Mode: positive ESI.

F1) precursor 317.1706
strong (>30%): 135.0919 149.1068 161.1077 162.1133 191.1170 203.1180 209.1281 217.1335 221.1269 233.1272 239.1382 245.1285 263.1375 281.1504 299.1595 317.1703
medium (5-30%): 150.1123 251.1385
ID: Likely formula C14H24N2O6 ([M+H]+, ion C14H25N2O6+). Class: Diazines. (p = 0.96). Eluted at 3.0 min.
Annotated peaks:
  149.1068 C9H13N2+
  161.1077 C10H13N2+
  162.1133 C7H16NO3+
  191.1170 C11H15N2O+
  203.1180 C12H15N2O+
  209.1281 C11H17N2O2+
  217.1335 C13H17N2O+
  221.1269 C12H17N2O2+ (C2H8O4 lost)
  233.1272 C13H17N2O2+ (CH8O4 lost)
  239.1382 C12H19N2O3+ (C2H6O3 lost)
  245.1285 C14H17N2O2+ (H8O4 lost)
  251.1385 C13H19N2O3+ (CH6O3 lost)
  263.1375 C14H19N2O3+ (3 H2O lost)
  281.1504 C14H21N2O4+ (2 H2O lost)
  299.1595 C14H23N2O5+ (H2O lost)
  317.1703 C14H25N2O6+ precursor

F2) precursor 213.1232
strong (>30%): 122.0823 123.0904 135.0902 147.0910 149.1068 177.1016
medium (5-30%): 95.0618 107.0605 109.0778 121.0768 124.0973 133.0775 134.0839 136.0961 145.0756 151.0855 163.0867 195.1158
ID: Likely formula C10H16N2O3 ([M+H]+, ion C10H17N2O3+). Class: Diazines. (p = 0.95). Eluted at 3.0 min.
Candidates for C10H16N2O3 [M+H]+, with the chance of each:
  4-(5,6-dimethylpyrazin-2-yl)butane-1,2,3-triol, Cc1ncc(CC(O)C(O)CO)nc1C, p=0.13
  Cc1cnc(C)c(CC(O)C(O)CO)n1 (in silico), p=0.06
  Cc1cnc(CC(O)C(O)CO)c(C)n1 (in silico), p=0.03
  something else, p=0.78
Annotated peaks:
  107.0605 C6H7N2+
  121.0768 C7H9N2+ (C3H8O3 lost)
  122.0823 C4H12NO3+ (C6H5N lost)
  123.0904 C7H11N2+ (C3H6O3 lost)
  134.0839 C8H10N2+•
  145.0756 C9H9N2+ (CH8O3 lost)
  149.1068 C9H13N2+ (CH2O2 + H2O lost)
  151.0855 C8H11N2O+ (C2H6O2 lost)
  163.0867 C9H11N2O+ (CH6O2 lost)
  177.1016 C10H13N2O+ (2 H2O lost)

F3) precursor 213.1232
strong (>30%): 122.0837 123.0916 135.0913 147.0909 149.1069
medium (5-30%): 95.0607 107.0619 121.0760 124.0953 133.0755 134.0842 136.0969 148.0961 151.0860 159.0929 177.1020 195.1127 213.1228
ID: Likely formula C10H16N2O3 ([M+H]+, ion C10H17N2O3+). Class: Diazines. (p = 0.98). Eluted at 3.0 min.
Candidates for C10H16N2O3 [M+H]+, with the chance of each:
  4-(5,6-dimethylpyrazin-2-yl)butane-1,2,3-triol, Cc1ncc(CC(O)C(O)CO)nc1C, p=0.13
  Cc1cnc(C)c(CC(O)C(O)CO)n1 (in silico), p=0.06
  Cc1cnc(CC(O)C(O)CO)c(C)n1 (in silico), p=0.03
  something else, p=0.78
Annotated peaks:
  95.0607 C5H7N2+
  121.0760 C7H9N2+ (C3H8O3 lost)
  122.0837 C7H10N2+•
  123.0916 C7H11N2+ (C3H6O3 lost)
  133.0755 C8H9N2+ (C2H8O3 lost)
  134.0842 C8H10N2+•
  149.1069 C9H13N2+ (CH2O2 + H2O lost)
  151.0860 C8H11N2O+ (C2H6O2 lost)
  177.1020 C10H13N2O+ (2 H2O lost)
  195.1127 C10H15N2O2+ (H2O lost)
  213.1228 C10H17N2O3+ precursor

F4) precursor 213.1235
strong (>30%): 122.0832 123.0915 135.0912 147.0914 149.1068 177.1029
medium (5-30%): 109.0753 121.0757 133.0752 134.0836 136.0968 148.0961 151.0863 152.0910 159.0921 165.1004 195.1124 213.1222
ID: Likely formula C10H16N2O3 ([M+H]+, ion C10H17N2O3+). Class: Diazines. (p = 0.99). Eluted at 3.0 min.
Candidates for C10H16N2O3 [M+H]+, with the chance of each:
  4-(5,6-dimethylpyrazin-2-yl)butane-1,2,3-triol, Cc1ncc(CC(O)C(O)CO)nc1C, p=0.13
  Cc1cnc(C)c(CC(O)C(O)CO)n1 (in silico), p=0.06
  Cc1cnc(CC(O)C(O)CO)c(C)n1 (in silico), p=0.03
  something else, p=0.78
Annotated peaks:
  109.0753 C6H9N2+
  121.0757 C7H9N2+ (C3H8O3 lost)
  122.0832 C7H10N2+•
  123.0915 C7H11N2+ (C3H6O3 lost)
  133.0752 C8H9N2+ (C2H8O3 lost)
  134.0836 C8H10N2+•
  149.1068 C9H13N2+ (CH2O2 + H2O lost)
  151.0863 C8H11N2O+ (C2H6O2 lost)
  159.0921 C10H11N2+ (3 H2O lost)
  177.1029 C10H13N2O+ (2 H2O lost)
  195.1124 C10H15N2O2+ (H2O lost)
  213.1222 C10H17N2O3+ precursor

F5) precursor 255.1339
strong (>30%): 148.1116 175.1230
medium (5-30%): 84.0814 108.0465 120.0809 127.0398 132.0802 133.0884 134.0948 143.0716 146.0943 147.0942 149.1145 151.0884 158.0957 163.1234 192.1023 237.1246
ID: Likely formula C12H18N2O4 ([M+H]+, ion C12H19N2O4+). (p = 0.86). Eluted at 3.1 min.
Candidates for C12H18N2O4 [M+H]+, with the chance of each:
  pyrraline, NC(CCCCn1c(C=O)ccc1CO)C(=O)O, p=0.30
  something else, p=0.70
Annotated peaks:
  84.0814 C5H10N+
  120.0809 C8H10N+
  127.0398 C6H7O3+
  132.0802 C9H10N+
  133.0884 C9H11N+•
  148.1116 C10H14N+
  158.0957 C11H12N+ (CH7NO4 lost)
  163.1234 C10H15N2+ (C2H4O4 lost)
  175.1230 C11H15N2+ (CH4O4 lost)
  192.1023 C11H14NO2+ (CH5NO2 lost)
  237.1246 C12H17N2O3+ (H2O lost)

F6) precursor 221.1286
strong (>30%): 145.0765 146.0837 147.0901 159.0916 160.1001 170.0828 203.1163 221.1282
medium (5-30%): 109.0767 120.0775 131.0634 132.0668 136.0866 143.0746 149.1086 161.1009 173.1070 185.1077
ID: Likely formula C12H16N2O2 ([M+H]+, ion C12H17N2O2+). (p = 0.90). Eluted at 3.1 min.
Annotated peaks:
  109.0767 C6H9N2+
  132.0668 C8H8N2+•
  145.0765 C9H9N2+ (C3H8O2 lost)
  146.0837 C9H10N2+•
  159.0916 C10H11N2+ (C2H6O2 lost)
  160.1001 C10H12N2+•
  170.0828 C11H10N2+•
  173.1070 C11H13N2+ (CH4O2 lost)
  185.1077 C12H13N2+ (2 H2O lost)
  203.1163 C12H15N2O+ (H2O lost)
  221.1282 C12H17N2O2+ precursor

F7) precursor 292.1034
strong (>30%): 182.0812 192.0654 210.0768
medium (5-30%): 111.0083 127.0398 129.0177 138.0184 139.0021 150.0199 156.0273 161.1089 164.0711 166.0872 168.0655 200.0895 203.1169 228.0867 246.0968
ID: Likely formula C11H17NO8 ([M+H]+, ion C11H18NO8+). Class: Carboxylic acids and derivatives. (p = 0.95). Eluted at 3.1 min.
Candidates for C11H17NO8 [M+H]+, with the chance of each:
  CC(C)C(NC(=O)CC(O)(CC(=O)O)C(=O)O)C(=O)O (in silico), p=0.10
  CC(C)C(NC(=O)C(O)(CC(=O)O)CC(=O)O)C(=O)O (in silico), p=0.08
  something else, p=0.82
Annotated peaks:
  111.0083 C5H3O3+
  127.0398 C6H7O3+
  129.0177 C5H5O4+
  138.0184 C6H4NO3+
  164.0711 C9H10NO2+
  166.0872 C9H12NO2+
  168.0655 C8H10NO3+
  182.0812 C9H12NO3+
  192.0654 C10H10NO3+
  210.0768 C10H12NO4+ (CH6O4 lost)
  228.0867 C10H14NO5+ (CH2O2 + H2O lost)
  246.0968 C10H16NO6+ (CH2O2 lost)

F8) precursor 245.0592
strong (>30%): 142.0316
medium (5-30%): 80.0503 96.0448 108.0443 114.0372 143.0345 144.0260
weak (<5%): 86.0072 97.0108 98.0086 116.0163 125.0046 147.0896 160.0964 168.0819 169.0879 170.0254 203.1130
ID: Likely formula C9H12N2O4S ([M+H]+, ion C9H13N2O4S+). Class: Carboxylic acids and derivatives. (p = 0.95). Eluted at 3.2 min.
Candidates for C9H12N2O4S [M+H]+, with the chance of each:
  O=C(O)CNC(=O)C1CSC2CCC(=O)N21 (in silico), p=0.10
  O=C(O)CNC(=O)C12CCC(=O)N1CCS2 (in silico), p=0.05
  something else, p=0.85
Annotated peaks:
  80.0503 C5H6N+
  96.0448 C5H6NO+
  108.0443 C6H6NO+
  114.0372 C5H8NS+
  116.0163 C4H6NOS+
  142.0316 C6H8NOS+

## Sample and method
Organism: Solanum tuberosum
Mass spectrometer: maXis Impact
Study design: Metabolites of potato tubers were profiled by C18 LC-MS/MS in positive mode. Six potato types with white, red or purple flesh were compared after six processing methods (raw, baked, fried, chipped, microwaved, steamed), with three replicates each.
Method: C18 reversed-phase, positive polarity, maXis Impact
Material: potato tuber
Flesh color: White
Treatment: Chips
Strain: Russet Burbank
Study: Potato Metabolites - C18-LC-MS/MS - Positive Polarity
Keywords: Potato metabolites
